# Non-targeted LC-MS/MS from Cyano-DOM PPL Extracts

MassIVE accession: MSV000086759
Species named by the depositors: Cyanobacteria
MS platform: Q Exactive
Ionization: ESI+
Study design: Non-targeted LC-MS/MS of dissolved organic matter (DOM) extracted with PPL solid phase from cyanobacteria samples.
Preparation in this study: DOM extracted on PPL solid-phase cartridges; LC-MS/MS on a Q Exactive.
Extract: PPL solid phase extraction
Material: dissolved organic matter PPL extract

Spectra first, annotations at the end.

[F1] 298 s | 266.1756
> 62.0602 (0.547) (C2H8NO+)
> 189.0908 (0.034)
> 205.1222 (1.000) (C13H17O2+ (loss of C2H7NO))
> 266.1750 (0.280) (C15H24NO3+ precursor)
[F2] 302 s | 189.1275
> 59.0493 (0.042) (C3H7O+)
> 91.0543 (0.015)
> 95.0857 (0.015)
> 105.0701 (0.047) (C8H9+ (loss of C5H8O))
> 106.9049 (0.093)
> 107.0858 (0.016)
> 119.0857 (0.077) (C9H11+ (loss of C4H6O))
> 128.0624 (0.017)
> 129.0699 (0.029) (C10H9+ (loss of C3H8O))
> 131.0854 (0.053) (C10H11+ (loss of C3H6O))
> 133.1011 (0.051) (C10H13+ (loss of C3H4O))
> 142.0779 (0.016)
> 143.0856 (0.188) (C11H11+ (loss of C2H6O))
> 145.1013 (0.082) (C11H13+ (loss of C2H4O))
> 147.0806 (0.052) (C10H11O+ (loss of C3H6))
> 147.1169 (0.053) (C11H15+ (loss of C2H2O))
> 147.9313 (0.055)
> 156.0934 (0.314) (C12H12+•)
> 161.0961 (0.131) (C11H13O+ (loss of C2H4))
> 161.1323 (0.024) (C12H17+ (loss of CO))
> 165.9416 (0.023)
> 166.0295 (0.016)
> 171.1167 (0.442) (C13H15+ (loss of H2O))
> 189.1272 (1.000) (C13H17O+ precursor)
[F3] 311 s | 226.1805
> 55.0545 (0.061) (C4H7+)
> 57.0701 (0.055) (C4H9+)
> 67.0542 (0.063) (C5H7+)
> 69.0699 (0.080) (C5H9+)
> 71.0855 (0.039) (C5H11+)
> 79.0543 (0.032) (C6H7+)
> 81.0700 (0.197) (C6H9+)
> 83.0856 (0.208) (C6H11+)
> 85.0649 (0.023) (C5H9O+)
> 86.0601 (0.029) (C4H8NO+)
> 93.0701 (0.071) (C7H9+)
> 95.0857 (0.165) (C7H11+)
> 97.0651 (0.054) (C6H9O+)
> 97.1014 (0.139) (C7H13+)
> 100.0760 (0.054) (C5H10NO+)
> 107.0858 (0.133) (C8H11+)
> 109.1014 (0.037) (C8H13+)
> 110.0966 (0.036) (C7H12N+)
> 111.0806 (0.057) (C7H11O+)
> 114.0915 (0.051) (C6H12NO+)
> 121.1013 (0.114) (C9H13+)
> 123.1169 (0.026) (C9H15+)
> 124.1121 (0.062) (C8H14N+)
> 125.0961 (0.032) (C8H13O+)
> 128.1070 (0.027) (C7H14NO+ (loss of C6H10O))
> 131.0855 (0.029) (C10H11+ (loss of C3H13NO2))
> 135.1167 (0.029) (C10H15+ (loss of C3H9NO2))
> 138.1276 (0.045) (C9H16N+ (loss of C4H8O2))
> 163.1480 (0.263) (C12H19+ (loss of CH5NO2))
> 173.1323 (0.072) (C13H17+ (loss of 2 H2O + NH3))
> 180.1744 (0.511) (C12H22N+ (loss of CH2O2))
> 181.1584 (0.105) (C12H21O+ (loss of CH3NO))
> 190.1587 (0.031) (C13H20N+ (loss of 2 H2O))
> 198.1849 (0.115) (C12H24NO+ (loss of CO))
> 208.1693 (0.072) (C13H22NO+ (loss of H2O))
> 226.1801 (1.000) (C13H24NO2+ precursor)
[F4] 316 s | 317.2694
> 67.0543 (0.129) (C5H7+)
> 69.0699 (0.121) (C5H9+)
> 71.0492 (0.371) (C4H7O+)
> 74.0965 (0.126)
> 81.0700 (0.740) (C6H9+)
> 83.0856 (0.130) (C6H11+)
> 85.0650 (0.106) (C5H9O+)
> 93.0702 (0.160) (C7H9+)
> 95.0858 (0.907) (C7H11+)
> 97.1014 (0.077) (C7H13+)
> 99.0807 (0.289) (C6H11O+)
> 105.0701 (0.058) (C8H9+)
> 107.0858 (0.221) (C8H11+)
> 109.1014 (0.781) (C8H13+)
> 113.0962 (0.122) (C7H13O+)
> 119.0856 (0.071) (C9H11+)
> 121.1013 (0.401) (C9H13+)
> 123.1169 (0.720) (C9H15+)
> 125.0960 (0.082) (C8H13O+)
> 127.1116 (0.124) (C8H15O+)
> 133.1012 (0.105) (C10H13+)
> 135.1167 (0.277) (C10H15+)
> 137.1323 (0.519) (C10H17+)
> 139.1115 (0.102) (C9H15O+)
> 141.1272 (0.063) (C9H17O+)
> 147.1168 (0.072) (C11H15+)
> 149.1325 (0.247) (C11H17+)
> 153.1276 (0.115) (C10H17O+)
> 161.1324 (0.117) (C12H17+)
> 163.1480 (0.190) (C12H19+)
> 175.1480 (0.134)
> 177.1636 (0.250)
> 189.1636 (0.227)
> 245.2264 (0.343) (C18H29+ (loss of H8O4))
> 263.2372 (0.582) (C18H31O+ (loss of 3 H2O))
> 281.2476 (1.000) (C18H33O2+ (loss of 2 H2O))
[F5] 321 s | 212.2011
> 55.0545 (0.131) (C4H7+)
> 57.0701 (0.148) (C4H9+)
> 69.0699 (0.324) (C5H9+)
> 71.0856 (0.090) (C5H11+)
> 72.0808 (0.060) (C4H10N+)
> 81.0700 (0.153) (C6H9+)
> 83.0856 (0.273) (C6H11+)
> 85.0650 (0.063) (C5H9O+)
> 86.0602 (0.084) (C4H8NO+)
> 88.9528 (0.174)
> 93.0702 (0.068) (C7H9+)
> 95.0858 (0.208) (C7H11+)
> 97.0651 (0.129) (C6H9O+)
> 97.1015 (0.399) (C7H13+)
> 99.0809 (0.049) (C6H11O+)
> 100.0761 (0.137) (C5H10NO+)
> 107.0858 (0.131) (C8H11+)
> 109.1014 (0.099) (C8H13+)
> 111.0807 (0.159) (C7H11O+)
> 111.1170 (0.158) (C8H15+)
> 114.0915 (0.179) (C6H12NO+ (loss of C7H14))
> 121.1013 (0.170)
> 123.1170 (0.055) (C9H15+ (loss of C4H11NO))
> 125.0962 (0.094) (C8H13O+ (loss of C5H13N))
> 128.1070 (0.097) (C7H14NO+ (loss of C6H12))
> 135.1168 (0.146) (C10H15+ (loss of C3H11NO))
> 137.1321 (0.040) (C10H17+ (loss of C3H9NO))
> 139.1115 (0.059) (C9H15O+ (loss of C4H11N))
> 142.1229 (0.056) (C8H16NO+ (loss of C5H10))
> 147.9895 (0.050)
> 149.1326 (0.046) (C11H17+ (loss of C2H9NO))
> 152.1153 (0.068)
> 153.1639 (0.041) (C11H21+ (loss of C2H5NO))
> 177.1637 (0.509) (C13H21+ (loss of H2O + NH3))
> 195.1742 (0.357) (C13H23O+ (loss of NH3))
> 212.2009 (1.000) (C13H26NO+ precursor)

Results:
F1 (266.1756): The ion is C15H24NO3+. (p = 0.99).
Structure candidates for C15H23NO3 [M+H]+, most likely first: 2-hydroxy-N-(2-hydroxyethyl)-3,5-di(propan-2-yl)benzamide, CC(C)c1cc(C(=O)NCCO)c(O)c(C(C)C)c1 (31%) | something else (69%)
F2 (189.1275): The ion is C13H17O+. (p = 1.00)
F3 (226.1805): The ion is C13H24NO2+. (p = 1.00)
F4 (317.2694): Ion C18H37O4+, likely [M+H]+ of C18H36O4; structure open.
F5 (212.2011): The ion is C13H26NO+. (p = 1.00)
